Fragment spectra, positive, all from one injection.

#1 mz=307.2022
55.0548;23
83.0858;38
122.0968;340 [C8H12N+]
123.1001;31
126.0917;73 [C7H12NO+]
164.1073;107 [C10H14NO+]
182.1181;999 [C10H16NO2+]
183.1215;119
247.1808;187 [C15H23N2O+ loss of C2H4O2]
248.1844;34
289.1914;21
307.2020;108 [precursor]
Annotation?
Ion formula probably C17H27N2O3+. (p = 0.51).

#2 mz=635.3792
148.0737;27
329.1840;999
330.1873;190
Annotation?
Not annotated.

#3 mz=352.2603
83.0858;21
122.0968;205 [C8H12N+]
126.0918;52 [C7H12NO+]
164.1074;100 [C10H14NO+]
182.1182;999 [C10H16NO2+]
183.1216;116
226.0819;34
247.1809;197 [C15H23N2O+]
248.1845;35
289.1917;45 [C17H25N2O2+ loss of C2H9NO]
307.2021;455 [C17H27N2O3+ loss of C2H7N]
308.2056;97
Annotation?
Ion formula probably C19H34N3O3+. (p = 0.82).

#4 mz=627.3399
126.0918;131 [C7H12NO+]
166.0867;71 [C9H12NO2+]
180.1024;343 [C10H14NO2+]
202.0846;131
291.1709;59 [C16H23N2O3+]
299.1396;59 [C17H19N2O3+]
301.1553;60 [C17H21N2O3+]
303.1709;140 [C17H23N2O3+]
327.1322;151 [C15H21NO7+•]
359.1609;124 [C19H23N2O5+]
377.1714;999 [C19H25N2O6+]
378.1747;223
466.2344;97 [C26H32N3O5+]
502.2556;198 [C26H36N3O7+]
What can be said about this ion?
Likely formula C33H46N4O8 ([M+H]+, ion C33H47N4O8+). Likely class: Tetrapyrroles and derivatives. (p = 0.97).

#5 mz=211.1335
67.0547;184 [C5H7+]
81.0702;568 [C6H9+]
91.0544;249 [C7H7+]
97.0650;140 [C6H9O+]
105.0702;337 [C8H9+]
107.0858;145 [C8H11+]
119.0859;360 [C9H11+ loss of C3H8O3]
121.1016;243 [C9H13+ loss of C3H6O3]
123.1172;298 [C9H15+ loss of C3H4O3]
133.1017;133 [C10H13+ loss of C2H6O3]
147.1173;999 [C11H15+ loss of CH2O2 + H2O]
157.1015;265 [C12H13+ loss of 3 H2O]
165.1278;220 [C11H17O+ loss of CH2O2]
175.1123;228 [C12H15O+ loss of 2 H2O]
Best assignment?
Composition C12H19O3+; not identified further. (p = 1.00).

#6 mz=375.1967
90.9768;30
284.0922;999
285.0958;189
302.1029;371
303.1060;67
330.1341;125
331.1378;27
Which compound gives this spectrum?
No confident match or formula.

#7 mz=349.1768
81.0702;45 [C6H9+]
95.0857;46 [C7H11+]
138.0919;35
180.1025;33
226.0818;138
229.1339;45 [C14H17N2O+]
233.1290;57 [C13H17N2O2+]
243.1132;98 [C14H15N2O2+]
257.1289;627 [C15H17N2O2+ loss of C3H8O3]
258.1325;117
285.1239;999 [C16H17N2O3+ loss of C2H8O2]
286.1273;197
317.1501;379 [C17H21N2O4+ loss of CH4O]
318.1535;85
What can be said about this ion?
Likely formula C18H24N2O5 ([M+H]+, ion C18H25N2O5+). (p = 0.92).

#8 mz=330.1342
284.0921;999 [C16H14NO4+ loss of C2H6O]
285.0956;193
302.1028;364 [C16H16NO5+ loss of C2H4]
303.1061;72
What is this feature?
Likely formula C18H19NO5 ([M+H]+, ion C18H20NO5+). (p = 0.98).

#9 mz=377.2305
81.0701;23 [C6H9+]
95.0857;17 [C7H11+]
107.0858;8
109.1015;10 [C8H13+]
121.1015;8
139.0371;72 [C5H8NaO3+]
180.1024;19
194.1182;16
261.1830;217 [C15H26NaO2+]
262.1863;39
359.2199;40 [C20H32NaO4+ loss of H2O]
360.2226;8
361.2356;12
377.2304;999 [precursor]
Best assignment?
Likely formula C20H34O5 ([M+Na]+, ion C20H34NaO5+). (p = 0.96).

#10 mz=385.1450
198.1035;999
199.1071;43
200.1190;868 [C12H14N3+]
201.1220;44
204.0443;440
214.0981;581 [C12H12N3O+]
262.0652;92 [C12H12N3O2S+]
385.1447;672 [precursor]
Best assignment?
Likely formula C18H20N6O2S ([M+H]+, ion C18H21N6O2S+). Likely class: Benzene and substituted derivatives. (p = 0.98).
Candidates for C18H20N6O2S [M+H]+, with the chance of each: Cc1cc(C)nc(Nc2ccc(S(=O)(=O)Nc3nc(C)cc(C)n3)cc2)n1 (in silico): 23% | other: 77%

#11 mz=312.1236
67.0547;183 [C5H7+]
69.0702;71 [C5H9+]
81.0702;197 [C6H9+]
83.0858;108 [C6H11+]
95.0856;282 [C7H11+]
107.0493;999 [C7H7O+]
107.0856;105 [C8H11+]
109.1015;122 [C8H13+]
119.0858;103 [C9H11+]
121.1015;164 [C9H13+]
135.1171;113
160.0759;274 [C10H10NO+]
188.0713;221 [C11H10NO2+]
206.0816;638 [C11H12NO3+]
Best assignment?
Composition C18H18NO4+; not identified further. (p = 0.97).

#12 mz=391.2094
57.0705;102 [C4H9+]
71.0859;139 [C5H11+]
139.0371;98 [C5H8NaO3+]
149.0237;999 [C8H5O3+]
150.0270;81
167.0343;87 [C8H7O4+]
292.2275;91
309.2581;148
310.2615;83
337.2533;81
355.2638;146
356.2672;94
373.1989;241 [C20H30NaO5+ loss of H2O]
391.2095;425 [precursor]
Identity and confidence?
Composition C20H32NaO6+; not identified further. (p = 0.98).

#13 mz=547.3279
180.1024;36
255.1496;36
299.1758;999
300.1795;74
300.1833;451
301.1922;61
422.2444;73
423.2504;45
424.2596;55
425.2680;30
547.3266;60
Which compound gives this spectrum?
No annotation.

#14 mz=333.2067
81.0702;281 [C6H9+]
93.0701;574 [C7H9+]
95.0857;557 [C7H11+]
121.0652;613 [C8H9O+]
121.1016;452 [C9H13+]
133.0653;949 [C9H9O+]
145.1017;305 [C11H13+]
147.0809;999 [C10H11O+]
149.0601;480 [C9H9O2+]
175.1123;258 [C12H15O+]
263.1648;300 [C16H23O3+ loss of C4H6O]
287.2010;308 [C19H27O2+ loss of CH2O2]
297.1851;350 [C20H25O2+ loss of 2 H2O]
315.1960;871 [C20H27O3+ loss of H2O]
Identity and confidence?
Composition C20H29O4+; not identified further. (p = 1.00).

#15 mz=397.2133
272.1285;999 [C16H18NO3+]
273.1318;191
Which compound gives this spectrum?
Composition C23H29N2O4+; not identified further. (p = 0.97).

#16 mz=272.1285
81.0701;7 [C6H9+]
107.0494;15 [C7H7O+]
149.1328;8
195.1386;16
199.1000;31 [C13H13NO+•]
212.1075;44 [C14H14NO+ loss of C2H4O2]
213.1153;9 [C14H15NO+•]
219.1382;10
226.1230;27 [C15H16NO+ loss of CH2O2]
237.1489;9
254.1179;40 [C16H16NO2+ loss of H2O]
257.1050;89 [C15H15NO3+•]
258.1084;16
272.1285;999 [precursor]
Best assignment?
Composition C16H18NO3+; not identified further. (p = 1.00).

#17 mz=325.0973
92.0496;118 [C6H6N+]
108.0447;338 [C6H6NO+]
142.0616;453 [C5H8N3O2+]
156.0118;999 [C6H6NO2S+]
157.0149;26
170.0929;330 [C7H12N3O2+]
231.0883;35
280.0612;64
297.0660;199 [C11H13N4O4S+ loss of C2H4]
298.0713;487
325.0969;953 [precursor]
What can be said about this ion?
Likely formula C13H16N4O4S ([M+H]+, ion C13H17N4O4S+). (p = 0.98).
Candidates for C13H16N4O4S [M+H]+, with the chance of each: CCOc1nc(NS(=O)(=O)c2ccc(N)cc2)cc(OC)n1 (in silico): 9% | CCOc1cc(NS(=O)(=O)c2ccc(N)cc2)nc(OC)n1 (in silico): 5% | CCOc1cc(OC)nc(NS(=O)(=O)c2ccc(N)cc2)n1 (in silico): 3% | other: 83%

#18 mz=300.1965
81.0702;19 [C6H9+]
89.0598;12
95.0857;23 [C7H11+]
107.0494;6 [C7H7O+]
107.0858;10 [C8H11+]
121.1015;14 [C9H13+]
133.1015;7 [C10H13+]
159.1170;9 [C12H15+]
186.9126;13
201.0554;8
271.1572;83 [C17H21NO2+•]
272.1640;34
283.2427;6
300.1963;999 [precursor]
What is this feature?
Composition C19H26NO2+; not identified further. (p = 0.95).

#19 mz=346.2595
67.0547;325 [C5H7+]
81.0702;466 [C6H9+]
93.0701;284 [C7H9+]
95.0857;337 [C7H11+]
107.0858;391 [C8H11+]
109.1015;440 [C8H13+]
121.1016;259 [C9H13+]
133.1017;328 [C10H13+]
155.1070;525 [C9H15O2+]
173.1178;540 [C9H17O3+]
195.1387;426
226.1230;275
275.2010;999 [C18H27O2+ loss of H9NO3]
293.2116;395 [C18H29O3+ loss of 2 H2O + NH3]
Annotation?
Likely formula C18H32O5 ([M+NH4]+, ion C18H36NO5+). Likely class: Fatty Acyls. (p = 0.97).

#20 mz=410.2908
81.0701;158 [C6H9+]
239.1436;191
257.1540;611
271.1696;145
321.2216;787 [C23H29O+ loss of H11NO4]
322.2255;155
339.2322;999 [C23H31O2+ loss of H9NO3]
340.2353;278
351.2514;241
357.2429;482 [C23H33O3+ loss of 2 H2O + NH3]
358.2452;171
375.2534;168 [C23H35O4+ loss of H2O + NH3]
394.3099;144
410.2910;207 [precursor]
What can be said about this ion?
Likely formula C23H36O5 ([M+NH4]+, ion C23H40NO5+). (p = 0.93).
Candidates for C23H36O5 [M+NH4]+, with the chance of each: CC(CC(=O)O)C1CCC2C3C(=O)CC4CC(O)CCC4(C)C3CC(O)C12C: 48% | CC12CCC(O)CC1CC(=O)C1C2CC(O)C2(C)C(CCCC(=O)O)CCC12: 5% | CC(CCC(=O)O)C1CCC2C3C(O)CC4CC(O)CCC4(C)C3CC3OC312: 4% | other: 43%

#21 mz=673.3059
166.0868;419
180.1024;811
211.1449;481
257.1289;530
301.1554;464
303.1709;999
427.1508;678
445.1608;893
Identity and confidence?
Not annotated.

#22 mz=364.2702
81.0702;129 [C6H9+]
95.0857;117 [C7H11+]
109.1015;89 [C8H13+]
121.1016;106 [C9H13+]
133.1017;89 [C10H13+]
147.1173;73 [C11H15+]
153.0914;82 [C9H13O2+]
257.1904;99
265.2166;70 [C17H29O2+ loss of CH9NO4]
275.2010;595 [C18H27O2+ loss of H11NO4]
276.2044;135
293.2115;999 [C18H29O3+ loss of H9NO3]
294.2150;223
311.2222;309 [C18H31O4+ loss of 2 H2O + NH3]
What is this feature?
Likely formula C18H34O6 ([M+NH4]+, ion C18H38NO6+). (p = 0.97).
Candidates for C18H34O6 [M+NH4]+, with the chance of each: Phloionic acid, O=C(O)CCCCCCCC(O)C(O)CCCCCCCC(=O)O: 46% | other: 54%

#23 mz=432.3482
84.0810;54 [C5H10N+]
89.0599;148
112.0760;246 [C6H10NO+]
133.0864;85
146.0275;207
161.1328;53 [C12H17+]
162.1280;65 [C11H16N+]
242.1213;57
273.2217;62 [C19H29O+]
293.2117;96 [C18H29O3+]
309.1240;54
414.3374;999 [C27H44NO2+ loss of H2O]
415.3409;343
432.3479;373 [precursor]
Best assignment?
Likely formula C27H45NO3 ([M+H]+, ion C27H46NO3+). Likely class: Steroids and steroid derivatives. (p = 0.96).

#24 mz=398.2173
67.0547;284 [C5H7+]
81.0702;539 [C6H9+]
93.0700;271 [C7H9+]
95.0857;274 [C7H11+]
107.0493;314 [C7H7O+]
135.1172;338 [C10H15+]
149.1328;351 [C11H17+]
159.1171;260 [C12H15+]
168.1022;999 [C9H14NO2+]
195.1387;608 [C12H19O2+]
289.1434;327 [C17H21O4+]
293.1862;444
317.1752;621 [C19H25O4+ loss of CH7NO3]
335.1856;854 [C19H27O5+ loss of CH5NO2]
Identity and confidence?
Composition C20H32NO7+; not identified further. (p = 0.98).

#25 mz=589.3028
83.0858;47 [C6H11+]
126.0918;55 [C7H12NO+]
180.1023;166 [C10H14NO2+]
297.1238;357 [C17H17N2O3+]
298.1272;50
299.1395;999 [C17H19N2O3+]
346.1919;57 [C22H24N3O+]
348.2077;72 [C22H26N3O+]
406.2129;101 [C24H28N3O3+]
450.2026;54 [C25H28N3O5+]
464.2186;483 [C26H30N3O5+]
465.2244;325
466.2339;651 [C26H32N3O5+]
589.3025;67 [precursor]
Identity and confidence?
Likely formula C33H40N4O6 ([M+H]+, ion C33H41N4O6+). Likely class: Tetrapyrroles and derivatives. (p = 0.95).

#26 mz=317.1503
137.0603;122 [C8H9O2+]
163.1484;135
194.1183;473 [C11H16NO2+]
201.0554;471 [C12H9O3+]
229.1339;999 [C14H17N2O+ loss of C3H4O3]
230.1374;146
255.1496;128 [C16H19N2O+ loss of CH2O3]
257.1289;749 [C15H17N2O2+ loss of C2H4O2]
258.1324;129
271.1445;444 [C16H19N2O2+ loss of CH2O2]
285.1239;455 [C16H17N2O3+ loss of CH4O]
289.1551;599 [C16H21N2O3+ loss of CO]
299.1396;387 [C17H19N2O3+ loss of H2O]
317.1506;293 [precursor]
Best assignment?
Formula only (level 4): C17H20N2O4, [M+H]+.

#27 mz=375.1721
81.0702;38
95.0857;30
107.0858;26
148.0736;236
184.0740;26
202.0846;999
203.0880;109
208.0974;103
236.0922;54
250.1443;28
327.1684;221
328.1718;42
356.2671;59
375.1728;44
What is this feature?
Not annotated.

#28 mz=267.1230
81.0701;152 [C6H9+]
95.0856;134 [C7H11+]
107.0857;124 [C8H11+]
122.0715;148
137.0602;677 [C8H9O2+]
149.0964;110 [C10H13O+]
165.0549;999 [C9H9O3+]
193.0502;592 [C10H9O4+ loss of C4H10O]
194.0532;115
203.1072;138 [C13H15O2+ loss of CH2O2 + H2O]
207.1020;233 [C12H15O3+ loss of C2H4O2]
211.0605;486 [C10H11O5+ loss of C4H8]
249.1487;214
267.1216;134 [precursor]
Best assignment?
Composition C14H19O5+; not identified further. (p = 1.00).

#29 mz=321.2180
55.0548;28
83.0858;40 [C6H11+]
126.0918;72 [C7H12NO+]
136.1126;320 [C9H14N+]
137.1159;31
178.0326;51
178.1231;86 [C11H16NO+]
196.1339;999 [C11H18NO2+]
197.1373;132
243.1133;51
261.1965;163 [C16H25N2O+ loss of C2H4O2]
262.2000;31
289.1188;21
321.2179;111 [precursor]
Which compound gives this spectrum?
Ion formula probably C18H29N2O3+. (p = 0.81).

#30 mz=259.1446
94.0653;19
122.0604;94 [C7H8NO+]
138.0919;34 [C8H12NO+]
189.1028;69 [C11H13N2O+ loss of C4H6O]
203.1187;31 [C12H15N2O+ loss of C3H4O]
203.1549;33 [C13H19N2+ loss of C2O2]
214.1232;60 [C14H16NO+ loss of CH3NO]
216.1263;24
216.1387;74 [C14H18NO+ loss of HNCO]
230.1054;19
231.1496;690 [C14H19N2O+ loss of CO]
232.1531;115
242.1180;26
259.1446;999 [precursor]
Identity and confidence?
Composition C15H19N2O2+; not identified further. (p = 1.00).

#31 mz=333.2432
67.0547;728 [C5H7+]
71.0860;457 [C5H11+]
81.0338;827 [C5H5O+]
81.0703;865 [C6H9+]
95.0858;999 [C7H11+]
107.0859;439 [C8H11+]
109.1016;588 [C8H13+]
121.0653;438 [C8H9O+]
121.1017;431 [C9H13+]
133.1018;508 [C10H13+]
179.0708;496 [C10H11O3+]
210.1133;885
279.2326;671 [C18H31O2+ loss of C3H2O]
301.1562;492
What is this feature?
Composition C21H33O3+; not identified further. (p = 0.97).

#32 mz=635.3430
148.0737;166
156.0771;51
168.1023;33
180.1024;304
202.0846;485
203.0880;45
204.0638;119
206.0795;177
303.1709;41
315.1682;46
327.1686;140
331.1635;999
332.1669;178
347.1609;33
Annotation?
Not annotated.

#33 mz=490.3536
70.0655;206 [C4H8N+]
100.0759;88 [C5H10NO+]
121.0652;154 [C8H9O+]
147.1173;87 [C11H15+]
161.0964;100 [C11H13O+]
161.1327;313 [C12H17+]
255.2111;294 [C19H27+]
273.2217;666 [C19H29O+]
274.2251;136
383.2951;286 [C26H39O2+]
412.3217;269 [C27H42NO2+ loss of C2H6O3]
430.3322;999 [C27H44NO3+ loss of C2H4O2]
431.3355;323
490.3535;489 [precursor]
Which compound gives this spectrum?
Likely formula C29H47NO5 ([M+H]+, ion C29H48NO5+). Likely class: Steroids and steroid derivatives. (p = 0.93).
Candidates for C29H47NO5 [M+H]+, with the chance of each: CC(=O)OC1CC(CO)CNC12OC1CC3C4CCC5CC(O)CCC5(C)C4CCC3(C)C1C2C (in silico): 15% | CC(=O)OC1CCC2(C)C(CCC3C2CCC2(C)C3CC3OC4(NCC(CO)CC4O)C(C)C32)C1 (in silico): 3% | other: 82%
